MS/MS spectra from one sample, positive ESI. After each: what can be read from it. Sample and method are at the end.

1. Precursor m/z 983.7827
strong (>30%): 983.781 [C63H103N2O6+ (precursor)]
medium (5-30%): 898.702
weak (<5%): 59.063 429.369 [C24H49N2O4+] 445.365 [C24H49N2O5+] 788.600 [C51H80O6+•] 789.607 [C51H81O6+] 797.674 [C50H89N2O5+] 876.690 923.622 923.656 923.691 939.683 947.714
Assignment: The ion is C63H103N2O6+. Another ion of the same compound would help confirm this. (p = 0.97). tR 9.9 min.

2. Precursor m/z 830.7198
strong (>30%): 830.720 [C52H96NO6+ (precursor)]
medium (5-30%): 533.454 [C34H61O4+] 535.471 [C34H63O4+] 559.472 [C36H63O4+] 571.469 [C37H63O4+] 573.486 [C37H65O4+] 575.500 601.519 [C39H69O4+] 813.695 [C52H93O6+ (NH3 lost)]
weak (<5%): 545.456 [C35H61O4+] 547.467 549.486 [C35H65O4+] 557.458 [C36H61O4+] 812.786
Assignment: [M+NH4]+ of TG 49:4, C52H92O6 (rule-based lipid annotation). tR 9.9 min.

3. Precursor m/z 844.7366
strong (>30%): 547.468 573.484 599.501 [C39H67O4+] 827.707 844.731 [C53H98NO6+ (precursor)]
medium (5-30%): 237.222 [C16H29O+] 263.237 [C18H31O+] 311.259 [C19H35O3+] 545.455 [C35H61O4+] 549.488 [C35H65O4+] 575.498 601.517 [C39H69O4+] 809.699 [C53H93O5+ (H2O + NH3 lost)] 842.025
Assignment: Level 4: C53H98NO6+. tR 10.0 min.

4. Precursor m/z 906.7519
strong (>30%): 906.754 [C58H100NO6+ (precursor)]
medium (5-30%): 561.485 888.811
weak (<5%): 311.238 [C22H31O+] 563.507 [C36H67O4+] 577.523 584.574 585.482 609.477 [C39H63NO4+•] 647.501 [C43H67O4+] 649.522 [C43H69O4+] 824.659 889.701 889.732 [C58H97O6+ (NH3 lost)]
Assignment: [M+NH4]+ of TG 55:8, C58H96O6 (rule-based lipid annotation). tR 10.1 min.

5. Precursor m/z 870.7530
strong (>30%): 571.469 [C37H63O4+] 573.482 575.498 597.482 599.498 853.720 870.745
medium (5-30%): 261.221 [C18H29O+] 547.470 [C35H63O4+] 549.486 [C35H65O4+] 577.513 601.515 625.515 835.713 [C55H95O5+ (H2O + NH3 lost)]
Assignment: The ion is best explained as C55H100NO6+. tR 10.1 min.

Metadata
Species: Homo sapiens
Material: blood plasma
Time: about 3 weeks, before tenth ECT
Clinical group: treatment-resistant depression
Treatment: electroconvulsive therapy
Method: QTOF positive mode
Project: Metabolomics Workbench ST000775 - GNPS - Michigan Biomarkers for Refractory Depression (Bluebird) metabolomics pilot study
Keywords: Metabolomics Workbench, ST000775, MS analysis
